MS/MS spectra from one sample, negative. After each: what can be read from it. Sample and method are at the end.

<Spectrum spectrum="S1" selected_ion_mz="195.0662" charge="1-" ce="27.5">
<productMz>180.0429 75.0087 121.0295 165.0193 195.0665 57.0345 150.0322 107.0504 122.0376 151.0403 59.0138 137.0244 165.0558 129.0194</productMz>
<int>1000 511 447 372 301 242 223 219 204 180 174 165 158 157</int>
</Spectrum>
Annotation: Fragment formulas: 165.0193 C8H5O4-, 121.0295 C7H5O2-, 75.0087 C2H3O3-. The ion is C10H11O4-. Likely class: Phenols. (p = 1.00).

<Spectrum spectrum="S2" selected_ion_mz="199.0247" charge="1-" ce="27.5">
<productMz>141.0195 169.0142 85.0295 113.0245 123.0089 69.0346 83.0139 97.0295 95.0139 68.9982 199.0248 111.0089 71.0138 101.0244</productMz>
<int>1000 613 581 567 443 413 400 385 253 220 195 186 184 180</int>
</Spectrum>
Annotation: Fragments: 169.0142 C7H5O5-, 141.0195 C6H5O4-, 85.0295 C4H5O2-. The ion is C8H7O6-. (p = 1.00).

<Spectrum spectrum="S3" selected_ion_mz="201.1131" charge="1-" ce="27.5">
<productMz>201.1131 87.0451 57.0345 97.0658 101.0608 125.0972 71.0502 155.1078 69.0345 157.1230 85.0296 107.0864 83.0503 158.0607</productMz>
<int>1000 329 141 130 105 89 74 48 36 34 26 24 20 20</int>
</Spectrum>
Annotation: Fragment formulas: 101.0608 C5H9O2-, 97.0658 C6H9O-, 87.0451 C4H7O2-, 57.0345 C3H5O-. The ion is C10H17O4-. (p = 0.99).

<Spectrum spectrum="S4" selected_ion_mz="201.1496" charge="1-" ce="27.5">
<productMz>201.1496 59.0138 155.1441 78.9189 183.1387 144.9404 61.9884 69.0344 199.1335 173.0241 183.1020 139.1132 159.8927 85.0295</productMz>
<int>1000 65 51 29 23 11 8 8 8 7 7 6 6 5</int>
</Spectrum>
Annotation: The ion is C11H21O3-. (p = 1.00).

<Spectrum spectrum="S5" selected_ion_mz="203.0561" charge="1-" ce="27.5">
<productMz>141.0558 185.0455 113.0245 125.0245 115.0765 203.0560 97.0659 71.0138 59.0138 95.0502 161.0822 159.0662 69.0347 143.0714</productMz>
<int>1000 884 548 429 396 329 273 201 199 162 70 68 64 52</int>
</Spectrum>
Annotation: The ion is C8H11O6-. (p = 1.00).

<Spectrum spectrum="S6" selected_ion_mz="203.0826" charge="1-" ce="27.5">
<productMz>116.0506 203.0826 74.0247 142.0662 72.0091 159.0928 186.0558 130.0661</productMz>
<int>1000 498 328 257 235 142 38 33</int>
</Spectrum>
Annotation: Characteristic ions: 74.0247 glycinate. [M-H]-, C11H12N2O2, NC(Cc1c[nH]c2ccccc12)C(=O)O, Tryptophan [level 2] A positional isomer or stereoisomer could give the same spectrum. Compound class: Organoheterocyclic compounds > Indoles and derivatives.

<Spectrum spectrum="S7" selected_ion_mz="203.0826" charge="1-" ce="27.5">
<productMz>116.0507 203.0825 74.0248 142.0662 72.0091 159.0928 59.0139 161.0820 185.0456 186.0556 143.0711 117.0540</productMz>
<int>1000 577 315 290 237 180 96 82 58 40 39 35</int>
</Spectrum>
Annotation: Tryptophan, C11H12N2O2, [M-H]-, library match (level 2). SMILES NC(Cc1c[nH]c2ccccc12)C(=O)O. (Organoheterocyclic compounds / Indoles and derivatives).

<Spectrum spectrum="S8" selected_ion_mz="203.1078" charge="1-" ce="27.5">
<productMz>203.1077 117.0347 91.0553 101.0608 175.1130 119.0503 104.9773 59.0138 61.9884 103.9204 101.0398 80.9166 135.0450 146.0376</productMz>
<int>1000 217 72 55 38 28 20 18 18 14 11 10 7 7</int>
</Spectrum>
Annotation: Ion C13H15O2-, likely [M-H]- of C13H16O2; structure open. Likely class: Benzene and substituted derivatives. (p = 0.98).
Candidates for C13H16O2 [M-H]-, with the chance of each: 2'-oxosattabacin, CC(C)CC(=O)C(O)=Cc1ccccc1, p=0.16; 2-hydroxy-4,4-dimethyl-1-phenylpent-1-en-3-one, CC(C)(C)C(=O)C(O)=Cc1ccccc1, p=0.03; not listed, p=0.81

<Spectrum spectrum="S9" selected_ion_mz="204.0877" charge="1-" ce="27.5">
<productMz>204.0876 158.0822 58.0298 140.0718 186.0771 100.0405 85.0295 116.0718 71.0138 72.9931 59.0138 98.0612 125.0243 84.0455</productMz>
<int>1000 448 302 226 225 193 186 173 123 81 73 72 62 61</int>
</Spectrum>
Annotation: Fragment formulas: 158.0822 C7H12NO3-, 58.0298 C2H4NO-. The ion is C8H14NO5-. (p = 0.99).

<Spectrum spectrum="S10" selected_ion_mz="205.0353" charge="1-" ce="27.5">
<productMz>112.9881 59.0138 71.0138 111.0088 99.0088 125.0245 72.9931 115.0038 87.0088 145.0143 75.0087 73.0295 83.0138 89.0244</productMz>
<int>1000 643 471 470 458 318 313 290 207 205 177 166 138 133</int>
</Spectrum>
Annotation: The ion is C7H9O7-. (p = 1.00).

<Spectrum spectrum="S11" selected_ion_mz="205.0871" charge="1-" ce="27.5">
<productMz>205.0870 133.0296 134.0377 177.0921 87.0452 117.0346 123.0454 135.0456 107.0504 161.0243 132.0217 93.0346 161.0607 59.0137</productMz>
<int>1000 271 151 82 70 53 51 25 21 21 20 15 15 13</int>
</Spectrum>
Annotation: Ion C12H13O3-, likely [M-H]- of C12H14O3; structure open. (p = 0.99).
Candidates for C12H14O3 [M-H]-, with the chance of each: CC(C)C(=O)C(O)=Cc1ccc(O)cc1 (in silico), p=0.19; CC(C)C(=O)C1Cc2cc(O)ccc2O1, p=0.04; not listed, p=0.77

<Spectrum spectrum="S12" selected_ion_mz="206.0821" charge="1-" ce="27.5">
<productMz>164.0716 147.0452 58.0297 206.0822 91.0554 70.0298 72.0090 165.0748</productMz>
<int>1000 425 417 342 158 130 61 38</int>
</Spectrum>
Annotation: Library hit: N-acetylphenylalanine; C11H13NO3; [M-H]-; CC(=O)NC(Cc1ccccc1)C(=O)O. Stereochemistry is not determined. (Carboxylic acids and derivatives).

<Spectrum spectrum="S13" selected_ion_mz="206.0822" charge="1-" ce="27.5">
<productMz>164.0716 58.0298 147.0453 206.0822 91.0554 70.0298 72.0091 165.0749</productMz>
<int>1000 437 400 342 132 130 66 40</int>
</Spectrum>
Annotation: Putatively N-acetylphenylalanine (C11H13NO3, [M-H]-): C(C)(=O)NC(Cc1ccccc1)C(=O)O. (Carboxylic acids and derivatives).

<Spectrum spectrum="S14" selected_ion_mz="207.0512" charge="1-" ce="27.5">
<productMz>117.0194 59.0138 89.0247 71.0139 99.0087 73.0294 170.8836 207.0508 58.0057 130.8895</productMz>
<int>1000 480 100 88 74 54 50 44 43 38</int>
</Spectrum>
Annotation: Ion C7H11O7-, likely [M-H]- of C7H12O7; structure open. (p = 0.96).
Candidates for C7H12O7 [M-H]-, with the chance of each: 2,4,5,6,7-pentahydroxy-3-oxoheptanal, O=CC(O)C(=O)C(O)C(O)C(O)CO, p=0.11; not listed, p=0.89

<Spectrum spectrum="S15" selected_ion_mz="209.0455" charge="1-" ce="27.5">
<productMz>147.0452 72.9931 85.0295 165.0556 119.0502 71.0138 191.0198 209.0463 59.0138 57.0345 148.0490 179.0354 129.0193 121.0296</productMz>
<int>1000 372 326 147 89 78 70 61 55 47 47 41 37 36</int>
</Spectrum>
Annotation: Ion C10H9O5-, likely [M-H]- of C10H10O5; structure open. (p = 0.98).
Candidates for C10H10O5 [M-H]-, with the chance of each: 2-hydroxy-3-phenylbutanedioic acid, O=C(O)C(O)C(C(=O)O)c1ccccc1, p=0.21; not listed, p=0.79

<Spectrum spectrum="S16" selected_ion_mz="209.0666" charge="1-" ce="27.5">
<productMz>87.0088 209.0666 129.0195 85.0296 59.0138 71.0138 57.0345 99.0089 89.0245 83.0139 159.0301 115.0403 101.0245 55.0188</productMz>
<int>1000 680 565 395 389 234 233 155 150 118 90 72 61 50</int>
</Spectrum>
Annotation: Main product ions: 129.0195 C5H5O4-, 87.0088 C3H3O3-, 85.0296 C4H5O2-, 71.0138 C3H3O2-, 59.0138 C2H3O2-, 57.0345 C3H5O-. Ion C7H13O7-, likely [M-H]- of C7H14O7; structure open. (p = 0.98).
Candidates for C7H14O7 [M-H]-, with the chance of each: 2,4,5,6-tetrahydroxy-3-methoxyhexanoic acid, COC(C(O)C(=O)O)C(O)C(O)CO (in silico), p=0.12; COC(CO)C(O)C(O)C(O)C(=O)O (in silico), p=0.03; not listed, p=0.85

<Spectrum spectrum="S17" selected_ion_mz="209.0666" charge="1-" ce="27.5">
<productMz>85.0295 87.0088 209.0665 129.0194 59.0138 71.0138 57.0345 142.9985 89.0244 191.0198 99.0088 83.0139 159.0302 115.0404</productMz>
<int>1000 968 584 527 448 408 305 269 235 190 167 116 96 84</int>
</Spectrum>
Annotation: Ion C7H13O7-, likely [M-H]- of C7H14O7; structure open. (p = 0.97).
Candidates for C7H14O7 [M-H]-, with the chance of each: 2,4,5,6-tetrahydroxy-3-methoxyhexanoic acid, COC(C(O)C(=O)O)C(O)C(O)CO (in silico), p=0.12; COC(CO)C(O)C(O)C(O)C(=O)O (in silico), p=0.03; not listed, p=0.85

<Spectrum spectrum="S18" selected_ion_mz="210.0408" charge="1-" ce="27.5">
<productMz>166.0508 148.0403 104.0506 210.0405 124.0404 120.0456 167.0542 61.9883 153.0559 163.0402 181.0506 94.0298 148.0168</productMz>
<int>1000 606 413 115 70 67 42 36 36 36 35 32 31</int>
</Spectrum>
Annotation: Ion C9H8NO5-, likely [M-H]- of C9H9NO5; structure open. (p = 0.95).
Candidates for C9H9NO5 [M-H]-, with the chance of each: Betalamic acid, O=CC=C1C=C(C(=O)O)NC(C(=O)O)C1, p=0.07; O=C(O)C(=O)C=CC1=CNC(C(=O)O)C1, p=0.06; O=CC(C(=O)O)=C1C=CNC(C(=O)O)C1, p=0.05; not listed, p=0.82

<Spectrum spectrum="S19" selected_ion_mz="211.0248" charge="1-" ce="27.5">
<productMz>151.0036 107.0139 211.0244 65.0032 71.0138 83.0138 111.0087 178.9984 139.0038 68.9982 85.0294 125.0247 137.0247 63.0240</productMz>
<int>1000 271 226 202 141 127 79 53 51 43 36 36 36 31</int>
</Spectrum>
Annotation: Main product ions: 111.0087 C5H3O3-, 83.0138 C4H3O2-, 71.0138 C3H3O2-, 68.9982 C3HO2-, 65.0032 C4HO-. The ion is C9H7O6-. (p = 1.00).

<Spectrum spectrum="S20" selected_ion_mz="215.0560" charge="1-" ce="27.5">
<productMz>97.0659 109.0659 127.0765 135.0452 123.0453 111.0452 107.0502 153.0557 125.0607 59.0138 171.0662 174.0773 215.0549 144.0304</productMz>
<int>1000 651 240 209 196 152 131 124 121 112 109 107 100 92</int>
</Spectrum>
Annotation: Assigned ions: 127.0765 C7H11O2-, 109.0659 C7H9O-, 97.0659 C6H9O-. Ion C9H11O6-, likely [M-H]- of C9H12O6; structure open. (p = 0.97).

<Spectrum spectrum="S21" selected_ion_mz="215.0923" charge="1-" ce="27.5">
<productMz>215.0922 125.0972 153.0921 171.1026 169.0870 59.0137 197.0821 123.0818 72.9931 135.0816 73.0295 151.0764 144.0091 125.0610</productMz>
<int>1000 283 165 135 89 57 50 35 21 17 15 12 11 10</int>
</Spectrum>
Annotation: The ion is C10H15O5-. (p = 1.00).

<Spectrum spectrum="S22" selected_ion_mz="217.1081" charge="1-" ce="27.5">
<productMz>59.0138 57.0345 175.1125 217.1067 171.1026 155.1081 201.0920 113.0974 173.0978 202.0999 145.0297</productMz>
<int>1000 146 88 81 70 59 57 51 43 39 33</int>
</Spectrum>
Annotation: Fragment formulas: 171.1026 C9H15O3-, 59.0138 C2H3O2-, 57.0345 C3H5O-. The ion is C10H17O5-. (p = 1.00).

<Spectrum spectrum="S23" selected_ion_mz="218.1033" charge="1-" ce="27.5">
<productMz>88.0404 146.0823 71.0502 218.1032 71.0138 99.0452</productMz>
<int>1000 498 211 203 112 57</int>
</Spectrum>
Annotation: Assigned ions: 146.0823 C6H12NO3-, 99.0452 C5H7O2-, 88.0404 C3H6NO2-, 71.0502 C4H7O-, 71.0138 C3H3O2-. Putatively pantothenic acid (C9H17NO5, [M-H]-): CC(C)(CO)C(O)C(=O)NCCC(=O)O. Belongs to Organic oxygen compounds / Organooxygen compounds.

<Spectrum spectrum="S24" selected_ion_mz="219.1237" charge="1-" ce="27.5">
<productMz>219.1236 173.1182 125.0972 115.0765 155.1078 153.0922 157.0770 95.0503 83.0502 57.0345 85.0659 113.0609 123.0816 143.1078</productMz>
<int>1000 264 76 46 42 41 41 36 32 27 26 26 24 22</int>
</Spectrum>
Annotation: The ion is C10H19O5-. (p = 1.00).

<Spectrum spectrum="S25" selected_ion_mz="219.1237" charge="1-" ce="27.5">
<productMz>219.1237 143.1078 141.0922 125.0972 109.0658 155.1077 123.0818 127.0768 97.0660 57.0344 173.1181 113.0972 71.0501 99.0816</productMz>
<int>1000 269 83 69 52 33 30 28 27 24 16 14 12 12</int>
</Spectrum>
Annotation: The ion is C10H19O5-. (p = 0.99).

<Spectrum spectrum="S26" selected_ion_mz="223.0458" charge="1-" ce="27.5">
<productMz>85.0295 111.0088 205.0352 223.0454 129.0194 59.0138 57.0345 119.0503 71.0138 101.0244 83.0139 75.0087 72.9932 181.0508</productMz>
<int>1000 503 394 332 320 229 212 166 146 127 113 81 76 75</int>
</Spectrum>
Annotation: Ion C7H11O8-, likely [M-H]- of C7H12O8; structure open. Likely class: Organooxygen compounds. (p = 0.99).
Candidates for C7H12O8 [M-H]-, with the chance of each: 2,3,5-trihydroxy-4-methoxyhexanedioic acid, COC(C(O)C(=O)O)C(O)C(O)C(=O)O, p=0.40; 2,3,5,6-tetrahydroxyheptanedioic acid, O=C(O)C(O)C(O)CC(O)C(O)C(=O)O, p=0.05; 2,3,4,5-tetrahydroxy-3-methylhexanedioic acid, CC(O)(C(O)C(=O)O)C(O)C(O)C(=O)O, p=0.04; 2,3,4,5-tetrahydroxy-2-methylhexanedioic acid, CC(O)(C(=O)O)C(O)C(O)C(O)C(=O)O, p=0.03; not listed, p=0.48

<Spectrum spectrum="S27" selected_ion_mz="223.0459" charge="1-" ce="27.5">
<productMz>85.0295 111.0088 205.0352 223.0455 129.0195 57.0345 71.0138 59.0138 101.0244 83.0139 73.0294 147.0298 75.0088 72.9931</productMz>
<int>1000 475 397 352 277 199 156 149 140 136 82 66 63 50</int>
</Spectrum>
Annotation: Ion C7H11O8-, likely [M-H]- of C7H12O8; structure open. Likely class: Organooxygen compounds. (p = 1.00).
Candidates for C7H12O8 [M-H]-, with the chance of each: 2,3,5-trihydroxy-4-methoxyhexanedioic acid, COC(C(O)C(=O)O)C(O)C(O)C(=O)O, p=0.40; 2,3,5,6-tetrahydroxyheptanedioic acid, O=C(O)C(O)C(O)CC(O)C(O)C(=O)O, p=0.05; 2,3,4,5-tetrahydroxy-3-methylhexanedioic acid, CC(O)(C(O)C(=O)O)C(O)C(O)C(=O)O, p=0.04; 2,3,4,5-tetrahydroxy-2-methylhexanedioic acid, CC(O)(C(=O)O)C(O)C(O)C(O)C(=O)O, p=0.03; not listed, p=0.48

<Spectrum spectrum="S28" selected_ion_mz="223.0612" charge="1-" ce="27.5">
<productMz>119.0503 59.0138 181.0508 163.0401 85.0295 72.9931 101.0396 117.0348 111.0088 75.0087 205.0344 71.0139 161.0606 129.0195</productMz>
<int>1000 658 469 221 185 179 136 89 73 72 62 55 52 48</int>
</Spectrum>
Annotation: The ion is C11H11O5-. (p = 1.00).

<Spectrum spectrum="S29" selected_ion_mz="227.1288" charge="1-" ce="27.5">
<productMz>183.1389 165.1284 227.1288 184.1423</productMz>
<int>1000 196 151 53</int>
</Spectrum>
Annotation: Fragments: 183.1389 C11H19O2-, 165.1284 C11H17O-. The ion is C12H19O4-. Likely class: Fatty Acyls. (p = 1.00).

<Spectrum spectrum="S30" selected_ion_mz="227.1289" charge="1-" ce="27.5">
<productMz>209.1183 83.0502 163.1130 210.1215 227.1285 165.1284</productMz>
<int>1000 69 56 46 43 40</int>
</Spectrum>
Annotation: The ion is C12H19O4-. (p = 1.00).

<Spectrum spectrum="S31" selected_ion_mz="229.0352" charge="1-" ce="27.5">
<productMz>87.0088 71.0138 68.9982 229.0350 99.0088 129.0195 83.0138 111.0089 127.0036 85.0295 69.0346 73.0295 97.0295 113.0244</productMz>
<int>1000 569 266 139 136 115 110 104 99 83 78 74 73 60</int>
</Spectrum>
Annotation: Main product ions: 87.0088 C3H3O3-, 71.0138 C3H3O2-. Ion C9H9O7-, likely [M-H]- of C9H10O7; structure open. (p = 0.99).
Candidates for C9H10O7 [M-H]-, with the chance of each: CC(=O)C1OC2=C(O1)C(C(O)CO)OC2=O, p=0.20; O=CC=COC1C(=O)C(=O)OC1C(O)CO, p=0.13; C=CC(=O)OOC(=O)C(=C)C(=O)C(O)CO, p=0.04; not listed, p=0.63

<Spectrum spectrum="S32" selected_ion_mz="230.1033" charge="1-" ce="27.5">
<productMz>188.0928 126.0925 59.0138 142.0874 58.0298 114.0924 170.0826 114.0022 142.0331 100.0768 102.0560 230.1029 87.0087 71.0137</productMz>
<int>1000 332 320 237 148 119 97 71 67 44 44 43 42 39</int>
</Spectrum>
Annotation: Ion C10H16NO5-, likely [M-H]- of C10H17NO5; structure open. Likely class: Carboxylic acids and derivatives. (p = 0.98).

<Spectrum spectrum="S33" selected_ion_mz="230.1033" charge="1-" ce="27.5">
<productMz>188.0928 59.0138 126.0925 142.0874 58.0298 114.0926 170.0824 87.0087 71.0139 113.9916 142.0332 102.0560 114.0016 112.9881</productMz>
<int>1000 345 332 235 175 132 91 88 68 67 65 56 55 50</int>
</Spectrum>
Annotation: Ion C10H16NO5-, likely [M-H]- of C10H17NO5; structure open. Likely class: Carboxylic acids and derivatives. (p = 0.96).

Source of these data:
Source given for the study: Euonymus alatus
Instrument: Q Exactive
Title: Reference metabolome of Euonymus alatus, several tissues, redundant spectra removed
